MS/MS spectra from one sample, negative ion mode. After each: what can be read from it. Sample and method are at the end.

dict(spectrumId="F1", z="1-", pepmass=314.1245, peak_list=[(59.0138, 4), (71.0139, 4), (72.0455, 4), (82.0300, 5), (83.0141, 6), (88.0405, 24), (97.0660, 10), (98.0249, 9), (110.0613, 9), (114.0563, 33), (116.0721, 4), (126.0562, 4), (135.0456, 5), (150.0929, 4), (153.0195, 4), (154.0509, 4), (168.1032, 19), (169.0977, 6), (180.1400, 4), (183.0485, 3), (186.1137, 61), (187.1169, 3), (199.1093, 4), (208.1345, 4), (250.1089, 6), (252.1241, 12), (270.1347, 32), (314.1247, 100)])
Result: Likely formula C14H21NO7 ([M-H]-, ion C14H20NO7-). Estimated probability 0.99. Energy setting: 27.5.
Annotated peaks: 314.1247: C14H20NO7- precursor; 270.1347: C13H20NO5-; 252.1241: C13H18NO4-; 250.1089: C13H16NO4-; 208.1345: C12H18NO2-; 186.1137: C9H16NO3-; 180.1400: C11H18NO-; 168.1032: C9H14NO2-; 154.0509: C7H8NO3-; 153.0195: C7H5O4-; 150.0929: C9H12NO-; 135.0456: C8H7O2-; 126.0562: C6H8NO2-; 116.0721: C5H10NO2-; 114.0563: C5H8NO2-; 110.0613: C6H8NO-; 98.0249: C4H4NO2-; 97.0660: C6H9O-; 88.0405: C3H6NO2-; 83.0141: C4H3O2-; 82.0300: C4H4NO-; 72.0455: C3H6NO-; 71.0139: C3H3O2-; 59.0138: C2H3O2-

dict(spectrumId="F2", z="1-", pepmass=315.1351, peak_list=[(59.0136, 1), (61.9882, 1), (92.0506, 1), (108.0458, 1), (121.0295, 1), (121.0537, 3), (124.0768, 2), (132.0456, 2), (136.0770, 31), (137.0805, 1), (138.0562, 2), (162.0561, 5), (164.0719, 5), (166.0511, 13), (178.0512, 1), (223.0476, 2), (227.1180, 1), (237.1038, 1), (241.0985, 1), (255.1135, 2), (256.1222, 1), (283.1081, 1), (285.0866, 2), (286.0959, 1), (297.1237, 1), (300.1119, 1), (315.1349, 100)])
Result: Likely formula C17H20N2O4 ([M-H]-, ion C17H19N2O4-). Estimated probability 0.97. Energy setting: 27.5.
Annotated peaks: 315.1349: C17H19N2O4- precursor; 255.1135: C15H15N2O2-; 166.0511: C8H8NO3-; 164.0719: C9H10NO2-; 162.0561: C9H8NO2-; 138.0562: C7H8NO2-; 136.0770: C8H10NO-; 132.0456: C8H6NO-; 124.0768: C7H10NO-; 59.0136: C2H3O2-

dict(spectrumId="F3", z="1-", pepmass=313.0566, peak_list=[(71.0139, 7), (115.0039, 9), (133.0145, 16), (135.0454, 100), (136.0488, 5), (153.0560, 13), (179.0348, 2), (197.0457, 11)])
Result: Likely formula C13H14O9 ([M-H]-, ion C13H13O9-). Estimated probability 1.00. Energy setting: 27.5.
Annotated peaks: 197.0457: C9H9O5-; 153.0560: C8H9O3-; 135.0454: C8H7O2-; 133.0145: C4H5O5-; 115.0039: C4H3O4-; 71.0139: C3H3O2-

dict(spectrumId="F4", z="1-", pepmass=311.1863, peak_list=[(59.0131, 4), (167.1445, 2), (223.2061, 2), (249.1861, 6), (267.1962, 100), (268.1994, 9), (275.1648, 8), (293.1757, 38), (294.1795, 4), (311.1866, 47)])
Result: Likely formula C17H28O5 ([M-H]-, ion C17H27O5-). Estimated probability 0.98. Energy setting: 27.5.
Candidates for C17H28O5 [M-H]-, with the chance of each: 11-(2-hydroxy-3,4-dimethyl-5-oxofuran-2-yl)undecanoic acid, CC1=C(C)C(O)(CCCCCCCCCCC(=O)O)OC1=O (0.35); none of these (0.65)
Annotated peaks: 311.1866: C17H27O5- precursor; 293.1757: C17H25O4-; 275.1648: C17H23O3-; 267.1962: C16H27O3-; 249.1861: C16H25O2-; 59.0131: C2H3O2-

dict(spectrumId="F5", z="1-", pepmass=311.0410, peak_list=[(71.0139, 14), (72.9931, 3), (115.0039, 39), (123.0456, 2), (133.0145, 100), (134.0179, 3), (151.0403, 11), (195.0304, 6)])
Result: Likely formula C13H12O9 ([M-H]-, ion C13H11O9-). Estimated probability 0.99. Energy setting: 27.5.
Candidates for C13H12O9 [M-H]-, with the chance of each: O=C(O)CC(OC(=O)C=Cc1cc(O)c(O)cc1O)C(=O)O (in silico) (0.07); O=C(O)CC(OC(=O)C=Cc1ccc(O)c(O)c1O)C(=O)O (in silico) (0.06); O=C(O)CC(OC(=O)C=Cc1cc(O)c(O)c(O)c1)C(=O)O (in silico) (0.03); none of these (0.84)
Annotated peaks: 195.0304: C9H7O5-; 151.0403: C8H7O3-; 133.0145: C4H5O5-; 115.0039: C4H3O4-; 71.0139: C3H3O2-

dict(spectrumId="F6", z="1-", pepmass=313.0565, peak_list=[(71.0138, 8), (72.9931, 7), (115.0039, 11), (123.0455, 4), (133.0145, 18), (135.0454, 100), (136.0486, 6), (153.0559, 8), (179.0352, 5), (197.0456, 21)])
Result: Likely formula C13H14O9 ([M-H]-, ion C13H13O9-). Estimated probability 1.00. Energy setting: 27.5.
Annotated peaks: 197.0456: C9H9O5-; 179.0352: C9H7O4-; 153.0559: C8H9O3-; 135.0454: C8H7O2-; 133.0145: C4H5O5-; 123.0455: C7H7O2-; 115.0039: C4H3O4-; 72.9931: C2HO3-; 71.0138: C3H3O2-

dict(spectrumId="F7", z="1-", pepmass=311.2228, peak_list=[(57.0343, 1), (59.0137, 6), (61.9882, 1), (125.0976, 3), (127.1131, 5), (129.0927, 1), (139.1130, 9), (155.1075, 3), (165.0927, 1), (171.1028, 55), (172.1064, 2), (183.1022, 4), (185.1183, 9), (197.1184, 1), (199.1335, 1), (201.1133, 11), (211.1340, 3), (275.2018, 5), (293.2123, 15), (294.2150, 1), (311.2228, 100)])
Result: Composition C18H31O4-; not identified further. Estimated probability 1.00. Energy setting: 27.5.
Annotated peaks: 311.2228: C18H31O4- precursor; 293.2123: C18H29O3-; 275.2018: C18H27O2-; 211.1340: C12H19O3-; 201.1133: C10H17O4-; 185.1183: C10H17O3-; 183.1022: C10H15O3-; 171.1028: C9H15O3-; 155.1075: C9H15O2-; 139.1130: C9H15O-; 127.1131: C8H15O-; 125.0976: C8H13O-; 59.0137: C2H3O2-

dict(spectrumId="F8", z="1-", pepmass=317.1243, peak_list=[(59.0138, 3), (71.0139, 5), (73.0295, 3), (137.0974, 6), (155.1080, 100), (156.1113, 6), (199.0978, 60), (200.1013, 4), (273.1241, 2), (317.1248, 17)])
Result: Best ion formula, uncertain: C14H21O8-. Estimated probability 0.89. Energy setting: 27.5.
Annotated peaks: 317.1248: C14H21O8- precursor; 199.0978: C10H15O4-; 155.1080: C9H15O2-; 137.0974: C9H13O-; 71.0139: C3H3O2-

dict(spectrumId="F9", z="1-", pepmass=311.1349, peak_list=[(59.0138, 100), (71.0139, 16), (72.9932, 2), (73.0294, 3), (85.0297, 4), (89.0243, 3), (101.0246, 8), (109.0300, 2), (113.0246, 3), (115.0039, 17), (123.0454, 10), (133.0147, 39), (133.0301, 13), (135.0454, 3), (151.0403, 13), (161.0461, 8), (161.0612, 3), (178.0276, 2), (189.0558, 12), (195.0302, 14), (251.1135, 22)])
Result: Composition C12H23O9-; not identified further. Estimated probability 0.92. Energy setting: 27.5.
Annotated peaks: 251.1135: C10H19O7-; 195.0302: C9H7O5-; 161.0461: C6H9O5-; 151.0403: C8H7O3-; 133.0301: C8H5O2-; 133.0147: C4H5O5-; 123.0454: C7H7O2-; 115.0039: C4H3O4-; 101.0246: C4H5O3-; 71.0139: C3H3O2-; 59.0138: C2H3O2-

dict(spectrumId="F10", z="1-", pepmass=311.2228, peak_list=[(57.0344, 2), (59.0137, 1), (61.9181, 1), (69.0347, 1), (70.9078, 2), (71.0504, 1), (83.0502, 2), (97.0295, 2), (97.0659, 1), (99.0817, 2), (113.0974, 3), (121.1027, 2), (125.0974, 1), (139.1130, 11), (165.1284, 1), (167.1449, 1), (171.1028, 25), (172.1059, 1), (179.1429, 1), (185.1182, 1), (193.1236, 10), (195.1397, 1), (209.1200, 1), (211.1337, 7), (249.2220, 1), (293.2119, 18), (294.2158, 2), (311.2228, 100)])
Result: Composition C18H31O4-; not identified further. Likely class: Fatty Acyls. Estimated probability 1.00. Energy setting: 27.5.
Annotated peaks: 311.2228: C18H31O4- precursor; 293.2119: C18H29O3-; 249.2220: C17H29O-; 211.1337: C12H19O3-; 195.1397: C12H19O2-; 193.1236: C12H17O2-; 185.1182: C10H17O3-; 171.1028: C9H15O3-; 165.1284: C11H17O-; 139.1130: C9H15O-; 125.0974: C8H13O-; 121.1027: C9H13-; 113.0974: C7H13O-; 99.0817: C6H11O-; 97.0295: C5H5O2-; 83.0502: C5H7O-; 59.0137: C2H3O2-; 57.0344: C3H5O-

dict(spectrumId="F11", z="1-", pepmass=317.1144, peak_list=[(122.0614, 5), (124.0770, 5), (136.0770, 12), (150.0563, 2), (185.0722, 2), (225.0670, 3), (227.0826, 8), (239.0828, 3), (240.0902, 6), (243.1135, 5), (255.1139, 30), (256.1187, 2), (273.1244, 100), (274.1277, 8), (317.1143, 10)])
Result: Likely formula C16H18N2O5 ([M-H]-, ion C16H17N2O5-). Estimated probability 0.96. Energy setting: 27.5.
Annotated peaks: 317.1143: C16H17N2O5- precursor; 273.1244: C15H17N2O3-; 255.1139: C15H15N2O2-; 243.1135: C14H15N2O2-; 227.0826: C13H11N2O2-; 136.0770: C8H10NO-; 124.0770: C7H10NO-; 122.0614: C7H8NO-

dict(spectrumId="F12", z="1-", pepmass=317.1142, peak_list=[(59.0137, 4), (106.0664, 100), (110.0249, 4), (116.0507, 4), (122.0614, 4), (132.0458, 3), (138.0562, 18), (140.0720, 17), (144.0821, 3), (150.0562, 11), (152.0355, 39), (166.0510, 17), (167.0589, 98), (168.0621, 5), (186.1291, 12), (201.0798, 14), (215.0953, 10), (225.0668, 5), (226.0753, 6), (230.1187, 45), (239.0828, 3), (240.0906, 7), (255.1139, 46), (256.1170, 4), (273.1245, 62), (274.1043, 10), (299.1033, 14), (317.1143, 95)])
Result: Likely formula C16H18N2O5 ([M-H]-, ion C16H17N2O5-). Estimated probability 0.90. Energy setting: 27.5.
Annotated peaks: 317.1143: C16H17N2O5- precursor; 299.1033: C16H15N2O4-; 273.1245: C15H17N2O3-; 255.1139: C15H15N2O2-; 230.1187: C14H16NO2-; 225.0668: C13H9N2O2-; 215.0953: C13H13NO2-•; 201.0798: C12H11NO2-•; 186.1291: C13H16N-; 167.0589: C8H9NO3-•; 166.0510: C8H8NO3-; 152.0355: C7H6NO3-; 150.0562: C8H8NO2-; 140.0720: C7H10NO2-; 138.0562: C7H8NO2-; 106.0664: C7H8N-; 59.0137: C2H3O2-

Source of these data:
Species named by the depositors: Carica papaya
Acquired on: Q Exactive
Dataset: Reference metabolome of Carica papaya, several tissues, redundant spectra removed
